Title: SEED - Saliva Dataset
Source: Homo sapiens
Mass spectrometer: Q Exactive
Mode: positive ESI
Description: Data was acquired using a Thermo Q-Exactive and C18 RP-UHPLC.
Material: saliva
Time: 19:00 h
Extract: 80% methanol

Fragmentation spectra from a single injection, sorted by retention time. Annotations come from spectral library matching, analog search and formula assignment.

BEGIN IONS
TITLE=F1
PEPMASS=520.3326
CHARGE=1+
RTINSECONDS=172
177.1121 15 C8H17O4+
133.0859 60 C6H13O3+
89.0597 100 C4H9O2+
87.0441 8 C4H7O2+
END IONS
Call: C22H46O12, seen as [M+NH4]+. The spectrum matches undecaethylene glycol, OCCOCCOCCOCCOCCOCCOCCOCCOCCOCCOCCO (MSI level 2).

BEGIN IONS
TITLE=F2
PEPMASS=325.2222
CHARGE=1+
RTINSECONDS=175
161.1174 5 C8H17O3+
147.1017 23 C7H15O3+
139.1228 16
133.0860 25 C6H13O3+
103.0753 48 C5H11O2+
101.0596 10 C5H9O2+
89.0597 84 C4H9O2+
87.0440 10 C4H7O2+
70.0653 7
59.0496 100 C3H7O+
END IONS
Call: Ion C15H33O7+, likely [M+H]+ of C15H32O7; structure open. Class: Organooxygen compounds.
Structure candidates for C15H32O7 [M+H]+, most likely first: OCCCOCCCOCCCOCCOCCOCCO (in silico) 0.06 | CCOCCOCCOCCOCCOCCOCCOC 0.05 | COCCOCCCOCCOCCOCCOCCOC (in silico) 0.03 | something else 0.86

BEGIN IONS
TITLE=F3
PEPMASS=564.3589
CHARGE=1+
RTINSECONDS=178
177.1120 15 C8H17O4+
133.0859 56 C6H13O3+
89.0597 100 C4H9O2+
87.0441 11 C4H7O2+
END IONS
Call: [M+NH4]+ of dodecaethylene glycol (C24H50O13); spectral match. OCCOCCOCCOCCOCCOCCOCCOCCOCCOCCOCCOCCO

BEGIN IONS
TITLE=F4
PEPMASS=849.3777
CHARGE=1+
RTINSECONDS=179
420.1876 8
292.1288 39 C14H18N3O4+
275.1013 11 C12H13N5O3+•
264.1341 9 C13H18N3O3+
247.1073 12 C13H15N2O3+
246.1239 7 C13H16N3O2+
181.0969 30 C9H13N2O2+
147.0436 5 C9H7O2+
136.0757 100 C8H10NO+
101.0709 30 C4H9N2O+
84.0446 18 C4H6NO+
74.0603 8 C3H8NO+
END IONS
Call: The ion is C41H53N8O12+.

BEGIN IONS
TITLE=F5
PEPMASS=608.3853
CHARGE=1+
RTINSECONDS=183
177.1120 15 C8H17O4+
133.0859 55 C6H13O3+
89.0597 100 C4H9O2+
87.0441 13 C4H7O2+
END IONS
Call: [M+NH4]+ of C26H54O14. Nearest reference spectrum HO-PEG13-OH, OCCOCCOCCOCCOCCOCCOCCOCCOCCOCCOCCOCCOCCO; the fit is partial, so an isomer is as likely.

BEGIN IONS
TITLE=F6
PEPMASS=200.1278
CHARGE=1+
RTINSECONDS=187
200.1301 25 C10H18NO3+ precursor
182.1536 5
182.1179 8 C10H16NO2+ (H2O lost)
176.9807 8
154.1225 100 C9H16NO+ (CH2O2 lost)
112.0757 8 C6H10NO+ (C4H8O2 lost)
100.0757 11 C5H10NO+
95.0853 17 C7H11+
88.0755 5 C4H10NO+
84.0808 36 C5H10N+
74.0967 18 C4H12N+
71.0494 51 C4H7O+
70.0653 8 C4H8N+
END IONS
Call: The ion is C10H18NO3+.
Structure candidates for C10H17NO3 [M+H]+, most likely first: CC(C)CC1=NC(C)(C(C)O)OC1=O 0.15 | something else 0.85

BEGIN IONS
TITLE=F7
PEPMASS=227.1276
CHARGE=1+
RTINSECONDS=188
227.1278 100 C12H19O4+ precursor
189.1121 28 C9H17O4+ (C3H2 lost)
171.1015 7 C9H15O3+ (C3H4O lost)
153.0911 4 C9H13O2+ (C3H6O2 lost)
135.0803 7 C9H11O+ (C3H8O3 lost)
125.0961 53 C8H13O+
111.0802 2 C7H11O+
109.1010 7 C8H13+
107.0855 14 C8H11+
97.1011 39 C7H13+
93.0698 6 C7H9+
83.0855 11 C6H11+
81.0699 8 C6H9+
79.0544 7 C6H7+
69.0702 2 C5H9+
69.0339 2 C4H5O+
67.0546 14 C5H7+
55.0547 13 C4H7+
END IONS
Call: The ion is C12H19O4+.

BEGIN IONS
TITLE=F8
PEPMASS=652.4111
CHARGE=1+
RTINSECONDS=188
177.1122 13 C8H17O4+
133.0858 54 C6H13O3+
131.0703 5 C6H11O3+
89.0597 100 C4H9O2+
87.0441 15 C4H7O2+
70.0655 5
END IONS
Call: [M+NH4]+ of C28H58O15. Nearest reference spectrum HO-PEG14-OH, OCCOCCOCCOCCOCCOCCOCCOCCOCCOCCOCCOCCOCCOCCO; the fit is partial, so an isomer is as likely.

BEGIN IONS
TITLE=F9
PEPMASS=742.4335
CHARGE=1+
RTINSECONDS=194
528.3394 7
524.3063 7
425.2393 16
423.2964 6
312.1546 18 C14H22N3O5+
310.2118 43 C16H28N3O3+
282.2169 5 C15H28N3O2+
244.1289 6 C10H18N3O4+
215.1025 10 C9H15N2O4+
213.1599 8 C11H21N2O2+
212.1479 5
211.1440 100 C11H19N2O2+
187.1077 15 C8H15N2O3+
185.1648 12 C10H21N2O+
183.1491 69 C10H19N2O+
133.0859 8 C6H13O3+
89.0597 18 C4H9O2+
86.0964 10 C5H12N+
72.0810 9 C4H10N+
70.0654 81 C4H8N+
END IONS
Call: Ion C34H60N7O11+, likely [M+H]+ of C34H59N7O11; structure open. Class: Carboxylic acids and derivatives.

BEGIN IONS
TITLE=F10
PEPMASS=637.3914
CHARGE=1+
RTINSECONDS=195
524.3047 8
425.2401 15 C20H33N4O6+
326.1708 4 C15H24N3O5+
320.3608 4
312.1565 7
310.2125 43 C16H28N3O3+
295.1309 5 C15H15N6O+
282.2147 5 C10H28N5O4+
215.1024 7 C9H15N2O4+
212.1471 5
211.1443 100 C11H19N2O2+
187.1075 16 C8H15N2O3+
185.1663 5
183.1490 77 C10H19N2O+
150.1522 5
91.9129 5
89.0596 9
86.0963 8 C5H12N+
72.0811 18 C4H10N+
70.0654 100 C4H8N+
END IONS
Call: Ion C31H53N6O8+, likely [M+H]+ of C31H52N6O8; structure open.

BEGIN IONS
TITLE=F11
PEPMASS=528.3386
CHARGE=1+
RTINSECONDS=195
506.0238 5
497.4737 5
420.8429 5
310.2107 35
306.1942 5
212.1469 7
211.1437 100 C11H19N2O2+
185.1651 8 C10H21N2O+
183.1491 68 C10H19N2O+
156.1192 4
91.9134 4
86.0964 24 C5H12N+
74.0602 4 C3H8NO+
72.0810 6 C4H10N+
70.0654 82 C4H8N+
END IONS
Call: Ion C25H46N5O7+, likely [M+H]+ of C25H45N5O7; structure open.

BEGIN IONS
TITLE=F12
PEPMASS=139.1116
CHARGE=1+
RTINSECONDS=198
139.1117 100 C9H15O+ precursor
124.0995 5
122.1043 3
121.1011 39 C9H13+ (H2O lost)
116.9653 3
111.1168 4 C8H15+ (CO lost)
97.1011 7 C7H13+ (C2H2O lost)
97.0648 16 C6H9O+ (C3H6 lost)
96.0887 2
95.0855 37 C7H11+ (C2H4O lost)
93.0699 38 C7H9+ (C2H6O lost)
83.0856 2 C6H11+ (C3H4O lost)
83.0493 10 C5H7O+ (C4H8 lost)
82.0733 2
81.0700 35 C6H9+ (C3H6O lost)
79.0544 13 C6H7+ (C3H8O lost)
74.0966 5
72.9373 2
71.0494 3 C4H7O+ (C5H8 lost)
69.0702 40 C5H9+ (C4H6O lost)
69.0338 4 C4H5O+ (C5H10 lost)
67.0545 12 C5H7+ (C4H8O lost)
57.0339 4 C3H5O+ (C6H10 lost)
56.9652 6
55.0547 14 C4H7+ (C5H8O lost)
55.0183 3 C3H3O+ (C6H12 lost)
END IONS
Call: The ion is C9H15O+.

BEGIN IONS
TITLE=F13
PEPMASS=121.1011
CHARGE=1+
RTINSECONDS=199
121.1011 65 C9H13+ precursor
105.0698 11 C8H9+ (CH4 lost)
97.0076 4
94.0731 4
93.0699 100 C7H9+ (C2H4 lost)
91.0542 12 C7H7+ (C2H6 lost)
79.0544 45 C6H7+ (C3H6 lost)
67.0546 10 C5H7+ (C4H6 lost)
55.0547 7 C4H7+ (C5H6 lost)
END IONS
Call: The ion is C9H13+. May be an in-source fragment.

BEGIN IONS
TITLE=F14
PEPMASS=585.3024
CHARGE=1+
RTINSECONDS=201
585.3036 17 C29H41N6O7+ precursor
373.1892 9
323.1706 16 C15H23N4O4+
305.1604 12
263.1386 34 C14H19N2O3+
226.1199 26 C12H18O4+•
198.1240 8 C9H16N3O2+
195.1133 9 C10H15N2O2+
181.0973 9 C9H13N2O2+
166.0859 16 C9H12NO2+
126.0548 16 C6H8NO2+
120.0808 10 C8H10N+
115.0867 19 C5H11N2O+
101.0709 35 C4H9N2O+
98.0601 17 C5H8NO+
84.0446 20 C4H6NO+
70.0654 100 C4H8N+
END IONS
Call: Ion C29H41N6O7+, likely [M+H]+ of C29H40N6O7; structure open.
Structure candidates for C29H40N6O7 [M+H]+, most likely first: NC(=O)CCC(NC(=O)C1CCCN1C(=O)C1CCCN1)C(=O)N1CCCC1C(=O)NC(Cc1ccccc1)C(=O)O (in silico) 0.22 | something else 0.78

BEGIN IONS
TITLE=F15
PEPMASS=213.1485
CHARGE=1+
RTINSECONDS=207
213.1482 99 C12H21O3+ precursor
195.1379 53 C12H19O2+ (H2O lost)
149.1324 8 C11H17+ (CH2O2 + H2O lost)
141.0003 8
135.0801 6 C9H11O+ (C3H10O2 lost)
131.0855 8 C10H11+ (C2H10O3 lost)
125.0963 37 C8H13O+ (C4H8O2 lost)
121.1016 5 C9H13+ (C3H8O3 lost)
109.1012 12 C8H13+
107.0857 23 C8H11+
97.1012 43 C7H13+
97.0648 100 C6H9O+
95.0857 6 C7H11+
93.0699 8 C7H9+
88.0757 29
87.0441 6 C4H7O2+
85.0648 5 C5H9O+
84.9597 6
83.0857 22 C6H11+
81.0702 13 C6H9+
79.0545 7 C6H7+
71.0495 52 C4H7O+
69.0704 7 C5H9+
67.0546 23 C5H7+
55.0548 11 C4H7+
END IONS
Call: The ion is C12H21O3+.

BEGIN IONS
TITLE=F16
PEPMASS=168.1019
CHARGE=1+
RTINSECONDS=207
168.1018 19 C9H14NO2+ precursor
151.0953 6
150.0914 100 C9H12NO+ (H2O lost)
132.0809 5 C9H10N+ (2 H2O lost)
122.0964 10 C8H12N+ (CH2O2 lost)
108.0808 5 C7H10N+ (C2H4O2 lost)
106.0652 24 C7H8N+ (C2H6O2 lost)
101.0598 21 C5H9O2+ (C4H5N lost)
83.0493 12 C5H7O+ (C4H7NO lost)
68.0498 13 C4H6N+
55.0547 12 C4H7+
END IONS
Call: Ion C9H14NO2+, likely [M+H]+ of C9H13NO2; structure open.
Structure candidates for C9H13NO2 [M+H]+, most likely first: 5-pyrrol-1-ylpentanoic acid, O=C(O)CCCCn1cccc1 0.45 | 3-methyl-4-(1H-pyrrol-2-yl)butanoic acid, CC(CC(=O)O)Cc1ccc[nH]1 0.07 | 3-methyl-4-(1H-pyrrol-3-yl)butanoic acid, CC(CC(=O)O)Cc1cc[nH]c1 0.05 | 3-methyl-4-pyrrol-1-ylbutanoic acid, CC(CC(=O)O)Cn1cccc1 0.04 | something else 0.39

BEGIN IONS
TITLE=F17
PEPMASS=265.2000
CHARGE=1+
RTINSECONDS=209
205.0486 8
117.0909 9 C6H13O2+
91.9118 8
74.0681 6
73.0651 89 C4H9O+
73.0289 6 C3H5O2+
70.0657 9
59.0496 100 C3H7O+
57.0340 15 C3H5O+
END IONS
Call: Ion C13H29O5+, likely [M+H]+ of C13H28O5; structure open.
Structure candidates for C13H28O5 [M+H]+, most likely first: 3-[3-[3-(3-methoxypropoxy)propoxy]propoxy]propan-1-ol, COCCCOCCCOCCCOCCCO 0.14 | CCOCCOCCCOCCCOCCCO (in silico) 0.05 | something else 0.81

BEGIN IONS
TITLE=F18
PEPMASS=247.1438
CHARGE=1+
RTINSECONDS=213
247.1448 68 C14H19N2O2+ precursor
238.0473 4
229.1336 100 C14H17N2O+ (H2O lost)
187.1241 5
185.1723 4
161.1068 4 C10H13N2+ (C4H6O2 lost)
149.1070 18 C9H13N2+ (C5H6O2 lost)
137.1058 4
133.1015 5 C10H13+
121.0646 5 C8H9O+
98.0600 5 C5H8NO+
END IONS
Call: The ion is C14H19N2O2+.
